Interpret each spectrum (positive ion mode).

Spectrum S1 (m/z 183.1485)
97.9663;13
113.9626;11
131.9723;16
141.9578;8
156.1375;100 <C9H18NO+ (loss of HCN)>
157.1380;4
159.9689;27
177.9802;6
183.1489;35 <C10H19N2O+ precursor>
-> C10H19N2O+; most likely C10H18N2O as [M+H]+. No structure assigned. Retention time: 1.2 min.

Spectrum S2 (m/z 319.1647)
89.0576;10
124.0742;13 <C7H10NO+>
130.0652;10
134.0603;23
136.0742;18 <C8H10NO+>
146.0594;8 <C9H8NO+>
148.0748;71 <C9H10NO+>
149.0835;16
166.0851;100 <C9H12NO2+>
185.1029;9
194.0803;92 <C10H12NO3+>
195.0833;20
213.0938;11
228.0977;9
231.1481;14 <C14H19N2O+ (loss of C3H4O3)>
255.1138;11
273.1619;23
291.1692;24 <C16H23N2O3+ (loss of CO)>
301.1534;48 <C17H21N2O3+ (loss of H2O)>
302.1039;30
303.1302;17 <C16H19N2O4+ (loss of CH4)>
304.1148;18
-> C17H23N2O4+; most likely C17H22N2O4 as [M+H]+. No structure assigned. Retention time: 2.6 min.

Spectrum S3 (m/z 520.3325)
87.0435;7 <C4H7O2+>
89.0589;91 <C4H9O2+>
131.0692;9 <C6H11O3+>
133.0848;100 <C6H13O3+>
134.0882;8
175.0955;5 <C8H15O4+>
177.1108;57 <C8H17O4+>
178.1136;5
221.1366;19 <C10H21O5+>
265.1645;9
283.1758;6
309.1931;5
327.2005;5
371.2270;4
459.2805;5
503.3053;94 <C22H47O12+ (loss of NH3)>
504.3078;15
520.3320;24 <C22H50NO12+ precursor>
-> Formula C22H46O12, ion [M+NH4]+. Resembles undecaethylene glycol (C(COCCOCCOCCOCCOCCO)OCCOCCOCCOCCOCCO) but not peak for peak; possibly an isomer. Retention time: 2.3 min.

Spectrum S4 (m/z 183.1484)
85.0642;6 <C5H9O+ (loss of C5H10N2)>
97.9670;10
113.9614;9
131.9755;7
141.9580;8
156.1371;100 <C9H18NO+ (loss of HCN)>
157.1396;7
159.9673;32
177.9798;7
183.1477;43 <C10H19N2O+ precursor>
-> C10H19N2O+; most likely C10H18N2O as [M+H]+. No structure assigned. Retention time: 1.2 min.

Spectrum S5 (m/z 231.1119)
86.0962;36
88.0751;7 <C4H10NO+>
96.0705;7
115.0602;7
117.0556;11 <C8H7N+•>
129.0680;10 <C10H9+>
130.0630;23
143.0710;15 <C10H9N+•>
146.0573;7
154.0645;6 <C11H8N+ (loss of C2H7NO2)>
155.1047;6
156.0763;6
157.0845;22
158.0958;100 <C11H12N+ (loss of C2H3NO2)>
159.0984;15
168.0778;25
186.0535;6 <C11H8NO2+ (loss of C2H7N)>
188.0698;19 <C11H10NO2+ (loss of C2H5N)>
199.9805;6
200.0883;7
214.0855;45 <C13H12NO2+ (loss of NH3)>
224.0023;7
-> C13H15N2O2+; most likely C13H14N2O2 as [M+H]+. No structure assigned. Retention time: 0.8 min.
Structure candidates for C13H14N2O2 [M+H]+, most likely first: Tetrahydroharman-3-carboxylic acid, CC1NC(C(=O)O)Cc2c1[nH]c1ccccc21, p=0.42; CC1Cc2c([nH]c3ccccc23)C(C(=O)O)N1, p=0.03; not listed, p=0.55

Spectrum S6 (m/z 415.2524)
87.0430;11 <C4H7O2+>
89.0584;89 <C4H9O2+ from *CCOCCO>
107.0679;7
133.0839;100
134.0892;8
177.1108;32 <C8H17O4+ from *CCOCCOCCOCCO>
178.1171;4
221.1348;5
371.2287;5
415.2537;20 <C18H39O10+ precursor>
-> Putatively Nonaethylene glycol (C18H38O10, [M+H]+): C(O)COCCOCCOCCOCCOCCOCCOCCOCCO. Retention time: 1.8 min.

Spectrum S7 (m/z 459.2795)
87.0433;6 <C4H7O2+>
89.0588;92 <C4H9O2+>
133.0849;100 <C6H13O3+>
134.0887;8
177.1114;39 <C8H17O4+>
221.1370;7 <C10H21O5+>
459.2791;16 <C20H43O11+ precursor>
-> Tentative: decaethylene glycol (C20H42O11, [M+H]+), OCCOCCOCCOCCOCCOCCOCCOCCOCCOCCO, or a close isomer. Retention time: 2.3 min.

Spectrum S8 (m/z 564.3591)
89.0590;52 <C4H9O2+>
117.0926;4
120.0844;4
131.0705;8
132.0758;7
133.0857;100 <C6H13O3+>
154.9425;5
177.1112;64 <C8H17O4+>
178.1117;5
221.1394;15 <C13H19NO2+•>
235.1152;4
265.1616;5 <C12H25O6+>
290.0609;5
371.2277;5
514.3151;4
547.3315;71 <C24H51O13+ (loss of NH3)>
548.3406;6
549.3351;8
564.3565;35 <C24H54NO13+ precursor>
-> Level 3: C24H50O13 | [M+NH4]+ | dodecaethylene glycol or isomer | OCCOCCOCCOCCOCCOCCOCCOCCOCCOCCOCCOCCO. Retention time: 1.0 min.

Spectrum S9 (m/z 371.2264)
89.0586;100 <C4H9O2+>
90.0625;5
133.0848;84 <C6H13O3+>
134.0893;6
177.1102;38 <C8H17O4+>
221.1369;7 <C10H21O5+>
239.1491;4
283.1788;4
327.1944;5
371.2256;24 <C16H35O9+ precursor>
-> Ion formula C16H35O9+; adduct and structure open. Class: Organooxygen compounds. Retention time: 1.1 min.

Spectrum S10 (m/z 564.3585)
89.0581;89 <C4H9O2+ from *CCOCCO>
100.9878;7
107.0680;8
131.0694;8 <C6H11O3+>
133.0852;100 <C6H13O3+ from *CCOCCOCCO>
134.0876;7
177.1118;75 <C8H17O4+ from *CCOCCOCCOCCO>
186.9288;7
221.1353;20 <C10H21O5+ from *CCOCCOCCOCCOCCO>
226.0879;7
261.0492;7
265.1566;15 <C19H21O+>
283.1781;16
329.8549;7
439.0566;7
441.2581;7
450.2730;7
459.2817;9
503.3000;9 <C22H47O12+ from *OCCOCCOCCOCCOCCOCCOCCOCCOCCOCCOCCO>
547.3328;97
548.3293;36
564.3515;53 <C24H54NO13+ precursor>
-> C24H50O13, seen as [M+NH4]+; assigned to dodecaethylene glycol, OCCOCCOCCOCCOCCOCCOCCOCCOCCOCCOCCOCCO. Retention time: 1.1 min.
Structure candidates for C24H50O13 [M+NH4]+, most likely first: dodecaethylene glycol, OCCOCCOCCOCCOCCOCCOCCOCCOCCOCCOCCOCCO, p=0.93; not listed, p=0.07

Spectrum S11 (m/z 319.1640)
86.0950;7 <C5H12N+>
134.0564;21
135.0656;7
136.0754;13 <C8H10NO+>
148.0752;79 <C9H10NO+>
149.0802;19
166.0854;100 <C9H12NO2+>
176.0695;8 <C10H10NO2+>
194.0809;77
195.0852;8
256.0989;15
257.1278;9 <C15H17N2O2+ (loss of C2H6O2)>
271.1433;10 <C16H19N2O2+ (loss of CH4O2)>
273.1569;17 <C16H21N2O2+ (loss of CH2O2)>
283.1063;10
285.1228;12 <C16H17N2O3+ (loss of CH6O)>
291.1707;24
299.1426;10
300.1406;8
301.1148;11
301.1536;33 <C17H21N2O3+ (loss of H2O)>
302.1020;19
-> C17H23N2O4+; most likely C17H22N2O4 as [M+H]+. No structure assigned. Retention time: 2.6 min.

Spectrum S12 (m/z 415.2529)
87.0438;5 <C4H7O2+>
89.0588;100 <C4H9O2+>
107.0674;5
133.0841;97 <C6H13O3+>
175.0906;5
177.1110;32 <C8H17O4+>
178.1165;4
221.1354;7 <C10H21O5+>
327.1985;8 <C14H31O8+ (loss of C4H8O2)>
415.2484;15 <C18H39O10+ precursor>
-> Formula C18H38O10, ion [M+H]+. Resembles Nonaethylene glycol (C(CO)OCCOCCOCCOCCOCCOCCOCCOCCO) but not peak for peak; possibly an isomer. Retention time: 1.8 min.

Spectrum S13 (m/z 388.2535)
87.0453;5
89.0587;65 <C4H9O2+ from *CCOCCO>
133.0848;85 <C6H13O3+ from *CCOCCOCCO>
134.0880;6
177.1109;45 <C8H17O4+ from *CCOCCOCCOCCO>
221.1357;9
283.1732;9 <C12H27O7+ from *OCCOCCOCCOCCOCCOCCO>
327.2028;6
371.2269;100 <C16H35O9+ (loss of NH3)>
372.2321;10
388.2487;6 <C16H38NO9+ precursor>
-> C16H34O9, seen as [M+NH4]+; assigned to Octaethylene glycol, OCCOCCOCCOCCOCCOCCOCCOCCO. Retention time: 1.1 min.
Structure candidates for C16H34O9 [M+NH4]+, most likely first: Octaethylene glycol, OCCOCCOCCOCCOCCOCCOCCOCCO, p=0.90; not listed, p=0.10

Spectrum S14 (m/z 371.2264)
89.0585;100 <C4H9O2+>
131.0680;5
133.0847;94 <C6H13O3+>
134.0901;8
175.0941;5 <C8H15O4+>
177.1103;30 <C8H17O4+>
221.1375;7 <C10H21O5+>
283.1736;6 <C12H27O7+ (loss of C4H8O2)>
327.1998;10 <C14H31O8+ (loss of C2H4O)>
371.2293;27
-> Ion formula C16H35O9+; adduct and structure open. Retention time: 1.1 min.

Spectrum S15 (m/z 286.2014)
81.0663;3
83.0695;3
85.0276;60 <C4H5O2+>
91.0528;7 <C7H7+>
123.1203;5
125.0969;3
137.0959;4 <C9H13O+>
144.1000;9 <C7H14NO2+>
163.0739;4
165.0544;4
184.1088;3
191.0752;3
193.0541;3
199.1319;8 <C11H19O3+ (loss of C4H9NO)>
225.1251;4
227.0763;4
227.1265;34 <C12H19O4+ (loss of C3H9N)>
228.1320;8
249.1120;9
267.1241;5
267.2014;4
286.2002;100 <C15H28NO4+ precursor>
-> Fragments are those of a acylcarnitine. Mass fits CAR 8:1, C15H27NO4, as [M+H]+. Retention time: 2.6 min.

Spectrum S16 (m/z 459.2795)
87.0432;7 <C4H7O2+>
89.0589;94 <C4H9O2+>
90.0620;5
133.0850;100 <C6H13O3+>
134.0879;5
177.1111;41 <C8H17O4+>
221.1377;9 <C10H21O5+>
459.2795;14 <C20H43O11+ precursor>
-> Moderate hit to decaethylene glycol, C(COCCOCCOCCOCCO)OCCOCCOCCOCCOCCO; C20H42O11 as [M+H]+. The formula is firmer than the structure. Retention time: 2.3 min.

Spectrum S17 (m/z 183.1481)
97.9681;11
113.9620;19
131.9735;11
141.9583;9
156.1371;100 <C9H18NO+ (loss of HCN)>
157.1379;7
159.9685;36
177.9795;9
183.1483;44 <C10H19N2O+ precursor>
-> C10H19N2O+; most likely C10H18N2O as [M+H]+. No structure assigned. Retention time: 1.8 min.

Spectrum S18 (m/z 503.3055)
87.0433;6 <C4H7O2+>
89.0587;97 <C4H9O2+ from *CCOCCO>
90.0629;4
107.0693;5 <C4H11O3+ from *OCCOCCO>
131.0689;5 <C6H11O3+>
133.0848;100 <C6H13O3+ from *CCOCCOCCO>
134.0874;6
177.1111;41 <C8H17O4+ from *CCOCCOCCOCCO>
221.1378;7 <C10H21O5+ from *CCOCCOCCOCCOCCO>
503.3040;13 <C22H47O12+ precursor>
-> [M+H]+ of undecaethylene glycol (C22H46O12); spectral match. C(COCCOCCOCCOCCOCCOCCOCCO)OCCOCCOCCO. Retention time: 2.3 min.

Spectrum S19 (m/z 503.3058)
87.0421;9
89.0590;95 <C4H9O2+ from *CCOCCO>
133.0853;100 <C6H13O3+ from *CCOCCOCCO>
134.0879;5
175.0913;4
177.1118;41 <C8H17O4+ from *CCOCCOCCOCCO>
221.1363;5 <C10H21O5+ from *CCOCCOCCOCCOCCO>
459.2739;5
503.3066;10 <C22H47O12+ precursor>
-> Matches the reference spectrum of undecaethylene glycol. Formula C22H46O12, ion [M+H]+, structure C(COCCOCCOCCOCCOCCOCCOCCOCCO)OCCOCCO. Retention time: 2.3 min.

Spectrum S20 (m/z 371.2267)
87.0428;8 <C4H7O2+>
89.0589;100 <C4H9O2+>
133.0847;100 <C6H13O3+>
134.0880;7
175.0968;5
177.1113;40 <C8H17O4+>
221.1364;7 <C10H21O5+>
283.1767;7
327.1973;5 <C14H31O8+ (loss of C2H4O)>
371.2231;35 <C16H35O9+ precursor>
-> Ion formula C16H35O9+; adduct and structure open. Class: Organooxygen compounds. Retention time: 1.1 min.

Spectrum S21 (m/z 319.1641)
106.0646;7 <C7H8N+>
120.0778;5
132.0793;7 <C9H10N+>
134.0596;20 <C8H8NO+>
135.0671;9
136.0748;10 <C8H10NO+>
148.0748;85 <C9H10NO+>
149.0798;6
166.0845;100 <C9H12NO2+>
167.0873;8
176.0681;13
194.0806;79 <C10H12NO3+>
195.0848;11
215.1263;10 <C11H19O4+>
271.1398;15
272.1466;6
273.1591;29 <C16H21N2O2+ (loss of CH2O2)>
291.1710;19
299.1393;12
301.1529;29 <C17H21N2O3+ (loss of H2O)>
302.1002;7
319.1629;10 <C17H23N2O4+ precursor>
-> C17H23N2O4+; most likely C17H22N2O4 as [M+H]+. No structure assigned. Retention time: 2.7 min.

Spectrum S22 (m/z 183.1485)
85.0645;6 <C5H9O+ (loss of C5H10N2)>
97.9680;16
113.9627;11
131.9734;16
141.9578;12
156.1369;100 <C9H18NO+ (loss of HCN)>
159.9689;34
177.9777;5
183.1477;41 <C10H19N2O+ precursor>
-> C10H19N2O+; most likely C10H18N2O as [M+H]+. No structure assigned. Retention time: 1.7 min.

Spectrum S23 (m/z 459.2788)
89.0584;88 <C4H9O2+>
90.0612;5
107.0689;9 <C4H11O3+>
131.0705;6
133.0850;100 <C6H13O3+>
177.1103;48 <C8H17O4+>
221.1357;4 <C10H21O5+>
309.1839;4
371.2141;4
415.2165;5 <C17H35O11+ (loss of C3H8)>
-> Ion formula C20H43O11+; adduct and structure open. Retention time: 2.3 min.

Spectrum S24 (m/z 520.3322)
87.0434;8 <C4H7O2+>
89.0590;92 <C4H9O2+>
103.0391;12
133.0850;100 <C6H13O3+>
175.0954;6 <C8H15O4+>
177.1112;69 <C8H17O4+>
221.1380;19 <C10H21O5+>
265.1631;8
283.1741;4
309.1913;6
327.1998;6
371.2250;5
415.2528;4
459.2757;7
503.3050;95 <C22H47O12+ (loss of NH3)>
504.3086;17
520.3307;27 <C22H50NO12+ precursor>
-> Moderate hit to undecaethylene glycol, C(COCCOCCOCCO)OCCOCCOCCOCCOCCOCCOCCO; C22H46O12 as [M+NH4]+. The formula is firmer than the structure. Retention time: 2.4 min.

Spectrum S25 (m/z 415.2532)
89.0589;88 <C4H9O2+ from *CCOCCO>
90.0613;6
107.0698;6 <C4H11O3+ from *OCCOCCO>
131.0668;4
133.0845;100 <C6H13O3+ from *CCOCCOCCO>
134.0900;6
177.1100;47 <C8H17O4+ from *CCOCCOCCOCCO>
221.1364;7 <C10H21O5+ from *CCOCCOCCOCCOCCO>
327.1995;5 <C14H31O8+ from *OCCOCCOCCOCCOCCOCCOCCO>
415.2547;16 <C18H39O10+ precursor>
-> [M+H]+ of Nonaethylene glycol (C18H38O10); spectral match. OCCOCCOCCOCCOCCOCCOCCOCCOCCO. Retention time: 1.7 min.

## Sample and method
Species: Homo sapiens
Acquired on: maXis
Study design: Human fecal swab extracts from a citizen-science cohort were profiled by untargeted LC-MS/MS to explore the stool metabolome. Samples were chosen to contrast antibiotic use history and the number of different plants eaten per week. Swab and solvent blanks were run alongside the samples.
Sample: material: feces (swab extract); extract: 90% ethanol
Data set: AMG 500 09202016
MassIVE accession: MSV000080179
